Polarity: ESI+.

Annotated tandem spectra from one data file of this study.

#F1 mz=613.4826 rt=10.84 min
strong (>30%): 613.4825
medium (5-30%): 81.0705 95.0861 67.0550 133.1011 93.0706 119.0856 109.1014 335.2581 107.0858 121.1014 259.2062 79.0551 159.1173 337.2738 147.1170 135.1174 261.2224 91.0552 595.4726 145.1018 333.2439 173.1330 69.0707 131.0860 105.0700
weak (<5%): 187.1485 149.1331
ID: Composition C39H65O5+; not identified further.
Assigned peaks: m/z 613.4825 C39H65O5+ precursor | m/z 595.4726 C39H63O4+ loss of H2O | m/z 337.2738 C21H37O3+ | m/z 335.2581 C21H35O3+ | m/z 333.2439 C21H33O3+ | m/z 261.2224 C18H29O+ | m/z 259.2062 C18H27O+ | m/z 187.1485 C14H19+ | m/z 173.1330 C13H17+ | m/z 159.1173 C12H15+ | m/z 149.1331 C11H17+ | m/z 147.1170 C11H15+ | m/z 145.1018 C11H13+ | m/z 135.1174 C10H15+ | m/z 133.1011 C10H13+ | m/z 131.0860 C10H11+ | m/z 121.1014 C9H13+ | m/z 119.0856 C9H11+ | m/z 109.1014 C8H13+ | m/z 107.0858 C8H11+ | m/z 105.0700 C8H9+ | m/z 95.0861 C7H11+ | m/z 93.0706 C7H9+ | m/z 91.0552 C7H7+ | m/z 81.0705 C6H9+ | m/z 79.0551 C6H7+ | m/z 69.0707 C5H9+ | m/z 67.0550 C5H7+

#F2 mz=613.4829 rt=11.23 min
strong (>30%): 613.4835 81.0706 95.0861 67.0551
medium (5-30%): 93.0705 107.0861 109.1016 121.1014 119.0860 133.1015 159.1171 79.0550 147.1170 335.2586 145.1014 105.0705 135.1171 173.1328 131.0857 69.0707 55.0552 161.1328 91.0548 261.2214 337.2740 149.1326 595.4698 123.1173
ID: Composition C39H65O5+; not identified further.
Assigned peaks: m/z 613.4835 C39H65O5+ precursor | m/z 337.2740 C21H37O3+ | m/z 335.2586 C21H35O3+ | m/z 261.2214 C18H29O+ | m/z 173.1328 C13H17+ | m/z 161.1328 C12H17+ | m/z 159.1171 C12H15+ | m/z 149.1326 C11H17+ | m/z 147.1170 C11H15+ | m/z 145.1014 C11H13+ | m/z 135.1171 C10H15+ | m/z 133.1015 C10H13+ | m/z 131.0857 C10H11+ | m/z 123.1173 C9H15+ | m/z 121.1014 C9H13+ | m/z 119.0860 C9H11+ | m/z 109.1016 C8H13+ | m/z 107.0861 C8H11+ | m/z 105.0705 C8H9+ | m/z 95.0861 C7H11+ | m/z 93.0705 C7H9+ | m/z 91.0548 C7H7+ | m/z 81.0706 C6H9+ | m/z 79.0550 C6H7+ | m/z 69.0707 C5H9+ | m/z 67.0551 C5H7+ | m/z 55.0552 C4H7+

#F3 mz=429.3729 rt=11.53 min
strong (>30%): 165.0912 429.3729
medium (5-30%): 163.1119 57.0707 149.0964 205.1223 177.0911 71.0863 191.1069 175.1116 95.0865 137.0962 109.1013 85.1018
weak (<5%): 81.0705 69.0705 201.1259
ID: Composition C29H49O2+; not identified further.
Candidates for C29H48O2 [M+H]+, with the chance of each: 26% Cc1c(C)c2c(c(C)c1O)CCC(C)(C=CCC(C)CCCC(C)CCCC(C)C)O2 | 74% other
Assigned peaks: m/z 429.3729 C29H49O2+ precursor | m/z 205.1223 C13H17O2+ | m/z 191.1069 C12H15O2+ | m/z 177.0911 C11H13O2+ | m/z 175.1116 C12H15O+ | m/z 165.0912 C10H13O2+ | m/z 163.1119 C11H15O+ | m/z 149.0964 C10H13O+ | m/z 137.0962 C9H13O+ | m/z 109.1013 C8H13+ | m/z 95.0865 C7H11+ | m/z 85.1018 C6H13+ | m/z 81.0705 C6H9+ | m/z 71.0863 C5H11+ | m/z 69.0705 C5H9+ | m/z 57.0707 C4H9+

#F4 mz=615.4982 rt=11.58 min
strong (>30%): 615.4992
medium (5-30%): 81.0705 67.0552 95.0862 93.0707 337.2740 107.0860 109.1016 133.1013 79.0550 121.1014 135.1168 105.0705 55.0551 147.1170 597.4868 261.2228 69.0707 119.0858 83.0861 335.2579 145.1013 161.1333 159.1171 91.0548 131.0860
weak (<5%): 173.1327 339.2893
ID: Composition C39H67O5+; not identified further.
Assigned peaks: m/z 615.4992 C39H67O5+ precursor | m/z 339.2893 C21H39O3+ | m/z 337.2740 C21H37O3+ | m/z 335.2579 C21H35O3+ | m/z 261.2228 C18H29O+ | m/z 173.1327 C13H17+ | m/z 161.1333 C12H17+ | m/z 159.1171 C12H15+ | m/z 147.1170 C11H15+ | m/z 145.1013 C11H13+ | m/z 135.1168 C10H15+ | m/z 133.1013 C10H13+ | m/z 131.0860 C10H11+ | m/z 121.1014 C9H13+ | m/z 119.0858 C9H11+ | m/z 109.1016 C8H13+ | m/z 107.0860 C8H11+ | m/z 105.0705 C8H9+ | m/z 95.0862 C7H11+ | m/z 93.0707 C7H9+ | m/z 91.0548 C7H7+ | m/z 83.0861 C6H11+ | m/z 81.0705 C6H9+ | m/z 79.0550 C6H7+ | m/z 69.0707 C5H9+ | m/z 67.0552 C5H7+ | m/z 55.0551 C4H7+

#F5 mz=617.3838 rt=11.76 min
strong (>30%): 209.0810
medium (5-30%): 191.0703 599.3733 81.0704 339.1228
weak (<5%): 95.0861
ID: Formula only (level 4): C39H52O6, [M+H]+.
Assigned peaks: m/z 599.3733 C39H51O5+ loss of H2O | m/z 339.1228 C20H19O5+ | m/z 209.0810 C11H13O4+ | m/z 191.0703 C11H11O3+ | m/z 95.0861 C7H11+ | m/z 81.0704 C6H9+
